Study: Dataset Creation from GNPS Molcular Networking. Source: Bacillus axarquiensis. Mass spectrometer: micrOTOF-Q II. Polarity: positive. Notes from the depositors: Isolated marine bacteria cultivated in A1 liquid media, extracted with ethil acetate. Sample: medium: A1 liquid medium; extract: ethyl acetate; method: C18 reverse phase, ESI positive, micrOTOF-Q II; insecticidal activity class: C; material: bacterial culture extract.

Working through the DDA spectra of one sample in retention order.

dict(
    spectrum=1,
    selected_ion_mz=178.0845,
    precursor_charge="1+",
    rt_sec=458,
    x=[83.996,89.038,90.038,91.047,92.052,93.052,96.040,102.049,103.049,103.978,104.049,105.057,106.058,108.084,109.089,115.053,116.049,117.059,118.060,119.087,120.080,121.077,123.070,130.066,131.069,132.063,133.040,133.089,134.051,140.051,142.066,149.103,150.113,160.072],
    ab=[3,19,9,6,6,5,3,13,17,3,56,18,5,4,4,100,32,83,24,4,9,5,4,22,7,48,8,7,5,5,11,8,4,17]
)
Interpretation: C10H12NO2+; most likely C10H11NO2 as [M+H]+. No structure assigned.

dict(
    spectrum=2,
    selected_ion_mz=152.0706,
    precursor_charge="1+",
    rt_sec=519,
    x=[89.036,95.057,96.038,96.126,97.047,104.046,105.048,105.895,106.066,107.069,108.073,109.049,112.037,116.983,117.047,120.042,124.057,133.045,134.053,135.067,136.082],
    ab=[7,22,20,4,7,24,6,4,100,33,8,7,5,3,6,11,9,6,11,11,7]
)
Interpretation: C8H10NO2+; most likely C8H9NO2 as [M+H]+. No structure assigned.
Candidates for C8H9NO2 [M+H]+, with the chance of each: 0.33 N-Phenylglycine, O=C(O)CNc1ccccc1; 0.67 not listed

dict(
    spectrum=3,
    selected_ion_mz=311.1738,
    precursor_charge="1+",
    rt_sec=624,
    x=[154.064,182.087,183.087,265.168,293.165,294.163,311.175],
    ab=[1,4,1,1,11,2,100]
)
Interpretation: C19H23N2O2+; most likely C19H22N2O2 as [M+H]+. No structure assigned.
Candidates for C19H22N2O2 [M+H]+, with the chance of each: 0.17 O=C(O)CCCCCCCc1nccc2c1[nH]c1ccccc12 (in silico); 0.12 9-cyclopenta[f]indazol-3-ylnonanoic acid, O=C(O)CCCCCCCCC1=NN=c2cc3c(cc21)=CC=C3; 0.71 not listed

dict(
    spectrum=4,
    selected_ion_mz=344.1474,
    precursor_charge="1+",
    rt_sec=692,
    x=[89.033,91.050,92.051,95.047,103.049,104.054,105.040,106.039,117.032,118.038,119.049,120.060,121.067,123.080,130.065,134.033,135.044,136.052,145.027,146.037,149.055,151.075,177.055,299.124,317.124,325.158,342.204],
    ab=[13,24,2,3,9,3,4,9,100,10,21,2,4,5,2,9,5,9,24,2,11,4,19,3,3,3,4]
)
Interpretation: Ion formula C19H22NO5+; adduct and structure open. Likely class: Cinnamic acids and derivatives.

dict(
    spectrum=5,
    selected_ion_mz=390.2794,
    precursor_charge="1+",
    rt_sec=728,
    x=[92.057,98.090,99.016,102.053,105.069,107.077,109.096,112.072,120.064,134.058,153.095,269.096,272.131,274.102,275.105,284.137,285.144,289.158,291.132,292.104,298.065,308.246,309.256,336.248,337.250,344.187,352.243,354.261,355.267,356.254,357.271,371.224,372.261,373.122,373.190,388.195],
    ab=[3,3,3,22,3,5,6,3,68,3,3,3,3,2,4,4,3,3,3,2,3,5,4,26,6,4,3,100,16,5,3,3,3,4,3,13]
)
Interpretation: C20H40NO6+; most likely C20H39NO6 as [M+H]+. No structure assigned.
Candidates for C20H39NO6 [M+H]+, with the chance of each: 0.06 CC(O)C(NC(=O)CCCCCCCC(O)CCCCCCCO)C(=O)O (in silico); 0.04 CC(O)C(NC(=O)CCCCCCCCC(O)CCCCCCO)C(=O)O (in silico); 0.04 CCCCCCC(O)C(O)CCCCCCCC(=O)NC(C(=O)O)C(C)O (in silico); 0.86 not listed

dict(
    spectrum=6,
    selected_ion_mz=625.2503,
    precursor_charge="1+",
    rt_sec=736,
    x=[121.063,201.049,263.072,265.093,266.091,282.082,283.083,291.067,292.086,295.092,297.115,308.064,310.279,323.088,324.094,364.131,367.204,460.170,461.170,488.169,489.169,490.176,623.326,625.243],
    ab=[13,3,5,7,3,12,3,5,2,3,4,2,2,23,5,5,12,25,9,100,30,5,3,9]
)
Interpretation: C36H37N2O8+; most likely C36H36N2O8 as [M+H]+. No structure assigned.
Candidates for C36H36N2O8 [M+H]+, with the chance of each: 0.11 Cannabisin D, COc1cc(C2c3cc(O)c(OC)cc3C=C(C(=O)NCCc3ccc(O)cc3)C2C(=O)NCCc2ccc(O)cc2)ccc1O; 0.05 COc1cc(C2c3cc(O)c(OC)cc3C(=CC(=O)NCCc3ccc(O)cc3)C2C(=O)NCCc2ccc(O)cc2)ccc1O; 0.03 Grossamide or its isomer, COc1cc(C2Oc3c(OC)cc(C=CC(=O)NCCc4ccc(O)cc4)cc3C2C(=O)NCCc2ccc(O)cc2)ccc1O; 0.03 COc1cc(C=C(C(=O)NCCc2ccc(O)cc2)C(=Cc2ccc(O)c(OC)c2)C(=O)NCCc2ccc(O)cc2)ccc1O; 0.78 not listed

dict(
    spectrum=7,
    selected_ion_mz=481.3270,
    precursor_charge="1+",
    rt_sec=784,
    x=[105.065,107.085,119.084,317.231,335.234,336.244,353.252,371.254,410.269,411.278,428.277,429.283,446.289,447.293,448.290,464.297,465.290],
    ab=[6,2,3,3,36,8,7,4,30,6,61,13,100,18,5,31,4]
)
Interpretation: C26H45N2O6+; most likely C26H41NO6 as [M+NH4]+. No structure assigned. Likely class: Steroids and steroid derivatives.
Candidates for C26H41NO6 [M+NH4]+, with the chance of each: 0.12 7-oxo-glycodeoxycholate, CC(CCC(=O)NCC(=O)O)C1CCC2C3C(=O)CC4CC(O)CCC4(C)C3CC(O)C12C; 0.88 not listed

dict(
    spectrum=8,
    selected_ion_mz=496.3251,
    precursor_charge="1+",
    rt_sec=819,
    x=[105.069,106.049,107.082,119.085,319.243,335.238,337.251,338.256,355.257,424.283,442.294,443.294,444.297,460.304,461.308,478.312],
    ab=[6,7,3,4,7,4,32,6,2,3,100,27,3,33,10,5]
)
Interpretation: C27H46NO7+; most likely C27H45NO7 as [M+H]+. No structure assigned. Likely class: Steroids and steroid derivatives.
